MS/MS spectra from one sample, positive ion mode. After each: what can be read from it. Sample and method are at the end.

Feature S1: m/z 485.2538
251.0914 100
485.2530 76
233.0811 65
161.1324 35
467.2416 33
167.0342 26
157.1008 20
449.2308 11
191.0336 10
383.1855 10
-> Fragment formulas: 467.2416 C28H35O6+, 251.0914 C13H15O5+, 233.0811 C13H13O4+, 167.0342 C8H7O4+, 161.1324 C12H17+, 157.1008 C12H13+. Composition C28H37O7+; not identified further. Eluted at 5.0 min.

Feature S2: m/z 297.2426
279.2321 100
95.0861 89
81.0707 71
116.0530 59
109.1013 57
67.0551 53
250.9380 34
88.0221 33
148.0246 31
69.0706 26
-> Fragments: 279.2321 C18H31O2+, 109.1013 C8H13+, 95.0861 C7H11+, 81.0707 C6H9+. Composition C18H33O3+; not identified further. Eluted at 5.1 min.

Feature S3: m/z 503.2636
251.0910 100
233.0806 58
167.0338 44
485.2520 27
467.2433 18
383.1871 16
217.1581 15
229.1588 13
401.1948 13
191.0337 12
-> Main product ions: 467.2433 C28H35O6+, 383.1871 C23H27O5+, 251.0910 C13H15O5+, 233.0806 C13H13O4+, 229.1588 C16H21O+, 167.0338 C8H7O4+. Composition C28H39O8+; not identified further. Likely class: Prenol lipids. Eluted at 5.1 min.

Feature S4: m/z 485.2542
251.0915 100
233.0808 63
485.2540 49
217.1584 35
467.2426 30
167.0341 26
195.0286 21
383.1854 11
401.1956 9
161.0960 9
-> Peaks explained: 251.0915 C13H15O5+, 233.0808 C13H13O4+, 217.1584 C15H21O+. Composition C28H37O7+; not identified further. Eluted at 5.1 min.

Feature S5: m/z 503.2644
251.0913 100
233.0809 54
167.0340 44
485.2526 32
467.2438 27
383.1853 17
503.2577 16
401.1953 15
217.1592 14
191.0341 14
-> Peaks explained: 251.0913 C13H15O5+, 233.0809 C13H13O4+. Composition C28H39O8+; not identified further. Likely class: Prenol lipids. Eluted at 5.1 min.

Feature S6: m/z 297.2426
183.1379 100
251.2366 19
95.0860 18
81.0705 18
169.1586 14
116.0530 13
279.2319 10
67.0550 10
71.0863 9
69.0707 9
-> Peaks explained: 251.2366 C17H31O+, 183.1379 C11H19O2+. Composition C18H33O3+; not identified further. Eluted at 5.2 min.

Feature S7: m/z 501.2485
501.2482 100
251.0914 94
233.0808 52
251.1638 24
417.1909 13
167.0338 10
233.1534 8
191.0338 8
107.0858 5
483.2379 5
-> Main product ions: 251.1638 C15H23O3+, 251.0914 C13H15O5+, 233.0808 C13H13O4+. Composition C28H37O8+; not identified further. Eluted at 5.2 min.

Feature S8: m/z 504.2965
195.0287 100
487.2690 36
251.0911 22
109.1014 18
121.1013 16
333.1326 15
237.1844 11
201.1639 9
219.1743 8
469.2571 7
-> Assigned ions: 487.2690 C28H39O7+, 251.0911 C13H15O5+, 195.0287 C9H7O5+. Likely formula C28H38O7 ([M+NH4]+, ion C28H42NO7+). Eluted at 5.2 min.
Structure candidates for C28H38O7 [M+NH4]+, most likely first: Macrocarpal N, CC(=O)CCC1C(C2C(=O)CCC2(C)C(CC(C)C)c2c(O)c(C=O)c(O)c(C=O)c2O)C1(C)C (0.19) | not listed (0.81)

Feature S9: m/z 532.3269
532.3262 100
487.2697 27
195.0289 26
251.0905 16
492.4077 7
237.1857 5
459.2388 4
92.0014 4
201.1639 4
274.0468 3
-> No confident match or formula. Eluted at 5.2 min.

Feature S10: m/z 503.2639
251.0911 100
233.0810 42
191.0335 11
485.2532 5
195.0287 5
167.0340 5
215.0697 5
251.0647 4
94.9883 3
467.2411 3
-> Main product ions: 485.2532 C28H37O7+, 251.0911 C13H15O5+, 233.0810 C13H13O4+, 191.0335 C10H7O4+. Composition C28H39O8+; not identified further. Likely class: Prenol lipids. Eluted at 5.2 min.

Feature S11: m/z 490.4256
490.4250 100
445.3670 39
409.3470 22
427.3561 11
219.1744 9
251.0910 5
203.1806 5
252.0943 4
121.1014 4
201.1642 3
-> Fragments: 445.3670 C29H49O3+, 427.3561 C29H47O2+, 409.3470 C29H45O+, 219.1744 C15H23O+, 203.1806 C15H23+, 121.1014 C9H13+. Composition C31H56NO3+; not identified further. Eluted at 5.2 min.

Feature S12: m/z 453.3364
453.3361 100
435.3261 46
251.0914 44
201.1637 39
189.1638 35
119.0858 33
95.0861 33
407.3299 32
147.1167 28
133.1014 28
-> Fragments: 435.3261 C30H43O2+, 407.3299 C29H43O+, 201.1637 C15H21+, 189.1638 C14H21+, 119.0858 C9H11+, 95.0861 C7H11+. Composition C30H45O3+; not identified further. Eluted at 5.3 min.

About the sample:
Sample origin: Eucalyptus camaldulensis
Instrument: Q Exactive
Sample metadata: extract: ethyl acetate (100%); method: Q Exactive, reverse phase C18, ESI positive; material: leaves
Dataset: sdiv ecometabolomics toydataset
